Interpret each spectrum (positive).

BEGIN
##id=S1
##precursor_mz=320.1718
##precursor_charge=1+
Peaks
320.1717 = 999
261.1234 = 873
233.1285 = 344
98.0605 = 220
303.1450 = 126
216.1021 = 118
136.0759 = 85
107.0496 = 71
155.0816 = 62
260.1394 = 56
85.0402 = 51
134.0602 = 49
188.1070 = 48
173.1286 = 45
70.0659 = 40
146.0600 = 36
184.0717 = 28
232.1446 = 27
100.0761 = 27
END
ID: Ion C15H22N5O3+, likely [M+H]+ of C15H21N5O3; structure open. (p = 0.98). RT = 3.0 min.
Structure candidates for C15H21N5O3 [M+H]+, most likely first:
  N=C(N)NCCCC1NC(=O)C(Cc2ccc(O)cc2)NC1=O (50%)
  not listed (50%)
Annotated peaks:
  70.0659: C4H8N+
  85.0402: C3H5N2O+
  98.0605: C5H8NO+
  107.0496: C7H7O+
  134.0602: C8H8NO+
  136.0759: C8H10NO+
  146.0600: C9H8NO+
  155.0816: C7H11N2O2+
  173.1286: C8H17N2O2+
  188.1070: C12H14NO+
  216.1021: C13H14NO2+
  233.1285: C13H17N2O2+
  260.1394: C14H18N3O2+
  261.1234: C14H17N2O3+
  303.1450: C15H19N4O3+
  320.1717: C15H22N5O3+ precursor

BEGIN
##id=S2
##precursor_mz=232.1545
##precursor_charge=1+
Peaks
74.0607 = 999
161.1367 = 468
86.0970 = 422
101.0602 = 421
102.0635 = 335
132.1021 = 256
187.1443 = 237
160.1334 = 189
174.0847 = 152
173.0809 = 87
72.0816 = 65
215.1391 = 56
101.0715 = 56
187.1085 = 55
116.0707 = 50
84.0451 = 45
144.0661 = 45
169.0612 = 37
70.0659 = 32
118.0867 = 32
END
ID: Composition C11H22NO4+; not identified further. Likely class: Carboxylic acids and derivatives. (p = 0.98). RT = 3.1 min.
Annotated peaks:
  72.0816: C4H10N+
  74.0607: C3H8NO+
  84.0451: C4H6NO+
  86.0970: C5H12N+
  101.0602: C5H9O2+
  116.0707: C5H10NO2+
  132.1021: C6H14NO2+
  144.0661: C6H10NO3+
  160.1334: C8H18NO2+
  173.0809: C8H13O4+

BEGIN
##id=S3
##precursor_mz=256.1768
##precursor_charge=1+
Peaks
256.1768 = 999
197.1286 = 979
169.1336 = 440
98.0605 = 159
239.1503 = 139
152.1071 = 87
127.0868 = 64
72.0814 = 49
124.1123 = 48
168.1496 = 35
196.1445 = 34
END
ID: Ion C11H22N5O2+, likely [M+H]+ of C11H21N5O2; structure open. (p = 0.99). RT = 3.2 min.
Structure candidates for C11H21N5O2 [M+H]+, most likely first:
  CC(C)C1NC(=O)C(CCCNC(=N)N)NC1=O (in silico) (20%)
  not listed (80%)
Annotated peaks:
  72.0814: C4H10N+
  98.0605: C5H8NO+
  124.1123: C8H14N+
  127.0868: C6H11N2O+
  152.1071: C9H14NO+
  169.1336: C9H17N2O+
  197.1286: C10H17N2O2+
  239.1503: C11H19N4O2+
  256.1768: C11H22N5O2+ precursor

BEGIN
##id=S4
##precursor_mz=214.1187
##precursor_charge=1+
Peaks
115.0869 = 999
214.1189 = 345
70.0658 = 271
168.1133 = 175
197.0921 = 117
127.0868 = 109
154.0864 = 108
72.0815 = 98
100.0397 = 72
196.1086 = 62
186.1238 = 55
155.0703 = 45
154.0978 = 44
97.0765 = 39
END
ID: Ion C9H16N3O3+, likely [M+H]+ of C9H15N3O3; structure open. Likely class: Carboxylic acids and derivatives. (p = 0.71). RT = 3.3 min.
Annotated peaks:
  70.0658: C4H8N+
  72.0815: C4H10N+
  100.0397: C4H6NO2+
  115.0869: C5H11N2O+
  127.0868: C6H11N2O+
  154.0864: C8H12NO2+
  154.0978: C7H12N3O+
  155.0703: C8H11O3+
  168.1133: C8H14N3O+
  186.1238: C8H16N3O2+
  196.1086: C9H14N3O2+
  197.0921: C9H13N2O3+
  214.1189: C9H16N3O3+ precursor

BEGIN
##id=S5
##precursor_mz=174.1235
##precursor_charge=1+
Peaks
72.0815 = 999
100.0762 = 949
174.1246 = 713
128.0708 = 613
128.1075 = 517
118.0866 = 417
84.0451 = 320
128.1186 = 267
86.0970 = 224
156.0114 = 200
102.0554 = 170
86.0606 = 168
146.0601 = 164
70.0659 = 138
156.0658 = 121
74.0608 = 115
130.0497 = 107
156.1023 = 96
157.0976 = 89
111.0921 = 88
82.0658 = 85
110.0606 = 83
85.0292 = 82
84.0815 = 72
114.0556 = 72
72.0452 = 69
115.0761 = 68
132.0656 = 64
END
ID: Ion C7H16N3O2+, likely [M+H]+ of C7H15N3O2; structure open. (p = 0.92). RT = 3.3 min.
Structure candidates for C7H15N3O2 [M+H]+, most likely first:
  N-amidino-isoleucine, CCC(C)C(NC(=N)N)C(=O)O (17%)
  CN=C(N)NC(C(=O)O)C(C)C (in silico) (10%)
  N-amidino-leucine, CC(C)CC(NC(=N)N)C(=O)O (5%)
  CC(C)C(C(=O)O)N(C)C(=N)N (in silico) (4%)
  NIO, CC(=N)NCCCC(N)C(=O)O (3%)
  not listed (61%)
Annotated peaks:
  70.0659: C4H8N+
  72.0452: C3H6NO+
  72.0815: C4H10N+
  74.0608: C3H8NO+
  82.0658: C5H8N+
  84.0451: C4H6NO+
  84.0815: C5H10N+
  85.0292: C4H5O2+
  86.0606: C4H8NO+
  86.0970: C5H12N+
  100.0762: C5H10NO+
  102.0554: C4H8NO2+
  110.0606: C6H8NO+
  111.0921: C6H11N2+
  114.0556: C5H8NO2+
  115.0761: C6H11O2+
  118.0866: C5H12NO2+
  128.0708: C6H10NO2+
  128.1186: C6H14N3+
  157.0976: C7H13N2O2+
  174.1246: C7H16N3O2+ precursor

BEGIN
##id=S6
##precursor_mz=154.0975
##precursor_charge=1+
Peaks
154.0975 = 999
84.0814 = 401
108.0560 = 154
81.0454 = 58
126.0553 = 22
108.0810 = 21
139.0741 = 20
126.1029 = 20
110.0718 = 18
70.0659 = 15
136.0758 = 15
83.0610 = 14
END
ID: Composition C7H12N3O+; not identified further. (p = 0.99). RT = 3.4 min.
Annotated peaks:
  81.0454: C4H5N2+
  84.0814: C5H10N+
  108.0560: C5H6N3+
  110.0718: C5H8N3+
  126.1029: C6H12N3+
  154.0975: C7H12N3O+ precursor

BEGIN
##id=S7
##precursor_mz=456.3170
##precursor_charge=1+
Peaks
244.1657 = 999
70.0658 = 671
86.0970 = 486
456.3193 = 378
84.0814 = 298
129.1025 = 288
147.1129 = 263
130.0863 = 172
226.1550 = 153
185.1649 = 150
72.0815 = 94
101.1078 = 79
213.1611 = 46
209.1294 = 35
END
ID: Composition C22H42N5O5+; not identified further. Likely class: Polypeptides. (p = 1.00). RT = 3.5 min.
Annotated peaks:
  70.0658: C4H8N+
  72.0815: C4H10N+
  84.0814: C5H10N+
  86.0970: C5H12N+
  101.1078: C5H13N2+
  129.1025: C6H13N2O+
  130.0863: C6H12NO2+
  147.1129: C6H15N2O2+
  185.1649: C10H21N2O+
  213.1611: C11H21N2O2+
  226.1550: C11H20N3O2+
  244.1657: C11H22N3O3+
  456.3193: C22H42N5O5+ precursor

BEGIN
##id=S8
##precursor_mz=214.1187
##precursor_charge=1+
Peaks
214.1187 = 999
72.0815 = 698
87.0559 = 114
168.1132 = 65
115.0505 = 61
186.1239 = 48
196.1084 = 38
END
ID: Composition C9H16N3O3+; not identified further. (p = 0.99). RT = 3.6 min.
Annotated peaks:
  72.0815: C4H10N+
  87.0559: C3H7N2O+
  115.0505: C4H7N2O2+
  168.1132: C8H14N3O+
  186.1239: C8H16N3O2+
  196.1084: C9H14N3O2+
  214.1187: C9H16N3O3+ precursor

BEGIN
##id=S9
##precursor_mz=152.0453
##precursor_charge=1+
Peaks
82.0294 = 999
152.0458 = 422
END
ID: Ion C6H6N3O2+, likely [M+H]+ of C6H5N3O2; structure open. (p = 0.85). RT = 3.7 min.
Structure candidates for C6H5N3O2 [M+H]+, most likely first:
  N-cyano-3-methyl-1,2-oxazole-5-carboxamide, Cc1cc(C(=O)NC#N)on1 (11%)
  2-methyl-6H-[1,3]oxazolo[5,4-d]pyrimidin-7-one, Cc1nc2c(=O)[nH]cnc2o1 (5%)
  4-isocyanato-6-methoxypyrimidine, COc1cc(N=C=O)ncn1 (4%)
  not listed (80%)
Annotated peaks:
  82.0294: C4H4NO+
  152.0458: C6H6N3O2+ precursor

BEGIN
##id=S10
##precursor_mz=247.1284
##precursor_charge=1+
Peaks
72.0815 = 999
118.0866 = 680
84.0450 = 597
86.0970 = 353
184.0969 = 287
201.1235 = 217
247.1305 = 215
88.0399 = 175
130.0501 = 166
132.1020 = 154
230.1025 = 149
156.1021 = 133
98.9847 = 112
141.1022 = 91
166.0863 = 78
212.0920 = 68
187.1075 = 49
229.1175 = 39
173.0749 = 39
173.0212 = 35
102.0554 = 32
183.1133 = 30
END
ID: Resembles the [M+H]+ spectrum of gamma-Glutamylleucine (CC(C)CC(NC(=O)CCC(N)C(=O)O)C(=O)O, m/z 261.1445); the precursor differs by -CH2. That gives C10H18N2O5 ([M+H]+). Treat the relationship as a lead only. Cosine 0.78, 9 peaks. RT = 3.8 min.
Annotated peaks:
  72.0815: C4H10N+
  84.0450: C4H6NO+
  86.0970: C5H12N+
  88.0399: C3H6NO2+
  102.0554: C4H8NO2+
  118.0866: C5H12NO2+
  130.0501: C5H8NO3+
  132.1020: C6H14NO2+
  156.1021: C8H14NO2+
  184.0969: C9H14NO3+
  230.1025: C10H16NO5+
  247.1305: C10H19N2O5+ precursor

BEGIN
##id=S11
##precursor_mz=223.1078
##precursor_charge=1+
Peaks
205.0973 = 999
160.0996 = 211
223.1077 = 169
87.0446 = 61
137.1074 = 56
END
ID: Composition C11H15N2O3+; not identified further. (p = 0.97). RT = 3.8 min.
Annotated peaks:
  87.0446: C4H7O2+
  137.1074: C8H13N2+
  160.0996: C10H12N2+•
  205.0973: C11H13N2O2+
  223.1077: C11H15N2O3+ precursor

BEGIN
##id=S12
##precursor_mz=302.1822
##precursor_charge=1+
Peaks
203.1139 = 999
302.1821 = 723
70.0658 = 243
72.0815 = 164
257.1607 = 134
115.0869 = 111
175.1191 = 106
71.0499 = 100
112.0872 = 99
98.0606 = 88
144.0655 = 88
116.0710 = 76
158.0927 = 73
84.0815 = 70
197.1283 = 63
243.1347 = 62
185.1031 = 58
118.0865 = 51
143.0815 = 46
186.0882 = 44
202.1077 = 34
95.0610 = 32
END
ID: Ion C12H24N5O4+, likely [M+H]+ of C12H23N5O4; structure open. Likely class: Carboxylic acids and derivatives. (p = 0.98). RT = 3.8 min.
Annotated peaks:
  70.0658: C4H8N+
  71.0499: C4H7O+
  72.0815: C4H10N+
  84.0815: C5H10N+
  98.0606: C5H8NO+
  112.0872: C5H10N3+
  115.0869: C5H11N2O+
  116.0710: C5H10NO2+
  118.0865: C5H12NO2+
  143.0815: C6H11N2O2+
  144.0655: C6H10NO3+
  158.0927: C6H12N3O2+
  175.1191: C6H15N4O2+
  185.1031: C7H13N4O2+
  186.0882: C7H12N3O3+
  197.1283: C10H17N2O2+
  203.1139: C7H15N4O3+
  243.1347: C11H19N2O4+
  257.1607: C11H21N4O3+
  302.1821: C12H24N5O4+ precursor

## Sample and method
Acquired on: Q Exactive
Medium: SY
Run type: medium control
Extract: PBS
Title: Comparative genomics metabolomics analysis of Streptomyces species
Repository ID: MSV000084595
